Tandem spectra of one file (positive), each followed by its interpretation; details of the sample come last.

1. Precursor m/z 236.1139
86.0607/15 "C4H8NO+ (loss of C5H10O5)"; 87.0447/15; 97.0289/12 "C5H5O2+ (loss of C4H13NO4)"; 98.0605/13 "C5H8NO+ (loss of C4H10O5)"; 104.0711/4;
114.0553/4 "C5H8NO2+ (loss of C4H10O4)"; 116.0710/3 "C5H10NO2+ (loss of C4H8O4)"; 128.0708/5 "C6H10NO2+ (loss of C3H8O4)"; 132.0657/4; 164.0707/9 "C9H10NO2+ (loss of H8O4)";
182.0813/25 "C9H12NO3+ (loss of 3 H2O)"; 200.0919/29 "C9H14NO4+ (loss of 2 H2O)"; 218.1024/100 "C9H16NO5+ (loss of H2O)"; 236.1131/18 "C9H18NO6+ precursor"
Call: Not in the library, but it fragments like a known compound (CC(CO)NC(C=O)C(O)C(O)C(O)CO) offset by -2.0157 = -H2. Ion C9H18NO6+, neutral C9H17NO6. Likely change: two fewer hydrogens (one more ring or double bond). The link is tentative. Observed at 19 s.

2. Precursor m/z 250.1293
84.0814/5 "C5H10N+ (loss of C5H10O6)"; 86.0607/4; 87.0447/7; 98.0606/5; 111.0445/5;
116.0710/4; 118.0866/4; 128.0708/6; 131.0579/6; 150.0915/4 "C9H12NO+ (loss of CH8O5)";
168.1020/12 "C9H14NO2+ (loss of CH6O4)"; 178.0864/4; 186.1126/57 "C9H16NO3+ (loss of CH2O2 + H2O)"; 196.0970/14 "C10H14NO3+ (loss of 3 H2O)"; 204.1233/15 "C9H18NO4+ (loss of CH2O2)";
214.1075/36 "C10H16NO4+ (loss of 2 H2O)"; 232.1181/100 "C10H18NO5+ (loss of H2O)"; 250.1292/10 "C10H20NO6+ precursor"
Call: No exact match. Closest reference: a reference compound, CC(C)CC(NC(C=O)C(O)C(O)C(O)CO)C(=O)O ([M+H]+ 294.1547), shifted by -44.0262 (-C2H4O). Ion C10H20NO6+, neutral C10H19NO6. The formula is firmer than the structure. Observed at 22 s.

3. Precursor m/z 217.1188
84.0815/6 "C5H10N+ (loss of C4H7NO4)"; 109.0766/4 "C6H9N2+ (loss of C3H8O4)"; 116.0710/100 "C5H10NO2+ (loss of C4H7NO2)"; 158.0815/4 "C7H12NO3+ (loss of C2H5NO)"; 199.0205/6;
199.1078/13 "C9H15N2O3+ (loss of H2O)"; 217.1171/25 "C9H17N2O4+ precursor"
Call: C9H17N2O4+; most likely C9H16N2O4 as [M+H]+. No structure assigned. Class: Carboxylic acids and derivatives. Confidence 0.83. Observed at 22 s.

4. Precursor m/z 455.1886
84.0451/29 "C4H6NO+"; 96.0450/7 "C5H6NO+"; 97.0292/3; 98.0606/7 "C5H8NO+"; 104.0710/3;
126.0553/58 "C6H8NO2+"; 127.0394/3; 138.0552/100 "C7H8NO2+"; 144.0657/23 "C6H10NO3+"; 159.0280/4;
162.0763/75 "C6H12NO4+"; 168.0658/34 "C8H10NO3+"; 180.0869/19 "C6H14NO5+"; 186.0763/34 "C8H12NO4+"; 188.0922/5 "C8H14NO4+";
204.0862/4; 216.0870/3; 234.0974/7 "C9H16NO6+"; 239.1002/3; 276.1080/45 "C11H18NO7+ (loss of C6H13NO5)";
287.1238/5 "C12H19N2O6+ (loss of C5H12O6)"; 319.1005/15 "C8H19N2O11+ (loss of C9H12O)"; 347.1449/3; 437.1767/3
Call: [M+H]+ of C17H30N2O12: (NAG)(MUR)-None, CC(=O)NC1C(OC2C(CO)OC(O)C(N)C2OC(C)C(=O)O)OC(CO)C(O)C1O, or an isomer much like it. Class: Organooxygen compounds. Confidence 0.92. Observed at 25 s.

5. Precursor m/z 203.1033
84.0815/12 "C5H10N+ (loss of C3H5NO4)"; 86.0971/4 "C5H12N+ (loss of C3H3NO4)"; 100.0763/9 "C5H10NO+ (loss of C3H5NO3)"; 116.0710/100 "C5H10NO2+ (loss of C3H5NO2)"; 129.1026/12 "C6H13N2O+ (loss of C2H2O3)";
130.0866/5 "C6H12NO2+ (loss of C2H3NO2)"; 157.0972/4; 185.0923/7 "C8H13N2O3+ (loss of H2O)"; 203.1030/19 "C8H15N2O4+ precursor"
Call: C8H15N2O4+; most likely C8H14N2O4 as [M+H]+. No structure assigned. Class: Carboxylic acids and derivatives. Confidence 0.86. Observed at 23 s.
Candidates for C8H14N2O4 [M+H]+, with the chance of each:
  Ser-Pro, NC(CO)C(=O)N1CCCC1C(=O)O, p=0.49
  not listed, p=0.51

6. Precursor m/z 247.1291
84.0451/12 "C4H6NO+ (loss of C6H13NO4)"; 84.0815/13 "C5H10N+ (loss of C5H9NO5)"; 86.0971/98 "C5H12N+ (loss of C5H7NO5)"; 102.0555/10 "C4H8NO2+ (loss of C6H11NO3)"; 116.0711/4 "C5H10NO2+ (loss of C5H9NO3)";
118.0866/5 "C5H12NO2+ (loss of C5H7NO3)"; 130.0502/19 "C5H8NO3+ (loss of C5H11NO2)"; 130.0866/7 "C6H12NO2+ (loss of C4H7NO3)"; 144.0659/4; 148.0606/100 "C5H10NO4+ (loss of C5H9NO)";
183.1129/10 "C9H15N2O2+ (loss of CH2O2 + H2O)"; 184.0978/3; 188.0919/3; 201.1257/4; 202.0712/4;
229.1186/8 "C10H17N2O4+ (loss of H2O)"; 230.1040/3; 247.1317/40 "C10H19N2O5+ precursor"
Call: C10H19N2O5+; most likely C10H18N2O5 as [M+H]+. No structure assigned. Class: Carboxylic acids and derivatives. Confidence 0.98. Observed at 24 s.

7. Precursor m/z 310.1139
84.0451/10 "C4H6NO+"; 84.0815/11; 85.0290/9 "C4H5O2+"; 98.0606/16; 103.0396/13 "C4H7O3+";
112.0398/22 "C5H6NO2+ (loss of C6H14O7)"; 116.0710/15; 121.0288/81 "C7H5O2+ (loss of C4H15NO7)"; 123.0444/11 "C7H7O2+ (loss of C4H13NO7)"; 126.0553/29 "C6H8NO2+ (loss of C5H12O7)";
130.0502/17 "C5H8NO3+ (loss of C6H12O6)"; 136.0395/11 "C7H6NO2+ (loss of C4H14O7)"; 138.0552/9 "C7H8NO2+ (loss of C4H12O7)"; 150.0552/14 "C8H8NO2+ (loss of C3H12O7)"; 151.0393/23 "C8H7O3+ (loss of C3H13NO6)";
154.0500/17 "C7H8NO3+ (loss of C4H12O6)"; 166.0500/13 "C8H8NO3+ (loss of C3H12O6)"; 167.0341/64 "C8H7O4+ (loss of C3H13NO5)"; 168.0655/8 "C8H10NO3+ (loss of C3H10O6)"; 172.0606/18 "C7H10NO4+ (loss of C4H10O5)";
174.0389/17; 178.0498/13 "C9H8NO3+ (loss of C2H12O6)"; 179.0342/27 "C9H7O4+ (loss of C2H13NO5)"; 184.0606/8 "C8H10NO4+ (loss of C3H10O5)"; 195.1130/10;
196.0608/23 "C9H10NO4+ (loss of C2H10O5)"; 197.0447/48 "C9H9O5+ (loss of C2H11NO4)"; 199.0842/23; 213.1236/71; 214.0712/19 "C9H12NO5+ (loss of C2H8O4)";
215.0551/14 "C9H11O6+ (loss of C2H9NO3)"; 232.0818/23 "C9H14NO6+ (loss of C2H6O3)"; 250.0926/10 "C9H16NO7+ (loss of C2H4O2)"; 256.0819/14 "C11H14NO6+ (loss of 3 H2O)"; 274.0924/100 "C11H16NO7+ (loss of 2 H2O)";
292.1034/24 "C11H18NO8+ (loss of H2O)"
Call: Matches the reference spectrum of N-acetylneuraminate. Formula C11H19NO9, ion [M+H]+, structure C1(O)(C(=O)O)CC(O)C(NC(C)=O)C(C(O)C(O)CO)O1. Could also be Aceneuramic acid (CC(=O)NC(C(O)CC(=O)C(=O)O)C(O)C(O)C(O)CO). (Organic oxygen compounds / Organooxygen compounds). Observed at 22 s.

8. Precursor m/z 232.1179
84.0815/12 "C5H10N+ (loss of C5H8O5)"; 86.0607/7 "C4H8NO+ (loss of C6H10O4)"; 87.0322/7; 87.0447/12 "C4H7O2+ (loss of C6H11NO3)"; 98.0607/9 "C5H8NO+ (loss of C5H10O4)";
110.0606/4; 111.0445/7 "C6H7O2+ (loss of C4H11NO3)"; 112.0762/15 "C6H10NO+ (loss of C4H8O4)"; 114.0555/6 "C5H8NO2+ (loss of C5H10O3)"; 115.0870/7;
116.0711/11 "C5H10NO2+ (loss of C5H8O3)"; 117.0746/4; 118.0867/5 "C5H12NO2+ (loss of C5H6O3)"; 127.0870/4; 128.0710/13 "C6H10NO2+ (loss of C4H8O3)";
129.1026/10; 130.0865/4; 131.0580/17; 133.0609/5; 140.0710/4;
150.0917/9 "C9H12NO+ (loss of CH6O4)"; 152.0709/7 "C8H10NO2+ (loss of C2H8O3)"; 160.0284/5; 168.1021/28 "C9H14NO2+ (loss of CH2O2 + H2O)"; 172.0968/4 "C8H14NO3+ (loss of C2H4O2)";
173.0923/4; 175.1079/6; 178.0863/6 "C10H12NO2+ (loss of 3 H2O)"; 186.0787/4; 186.1127/100 "C9H16NO3+ (loss of CH2O2)";
196.0970/17 "C10H14NO3+ (loss of 2 H2O)"; 197.0645/5; 198.0776/4; 204.1234/14 "C9H18NO4+ (loss of CO)"; 214.1075/50 "C10H16NO4+ (loss of H2O)";
232.1182/81 "C10H18NO5+ precursor"
Call: The ion is C10H18NO5+. Class: Carboxylic acids and derivatives. Confidence 1.00. Observed at 23 s.

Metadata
Species: Mus musculus
Instrument: Q Exactive
Study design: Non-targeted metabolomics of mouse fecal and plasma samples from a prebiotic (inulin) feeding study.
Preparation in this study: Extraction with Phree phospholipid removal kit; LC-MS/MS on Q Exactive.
Run details: treatment: inulin prebiotic; extract: Phree phospholipid removal kit; material: feces
Dataset: Plasma and Fecal Samples
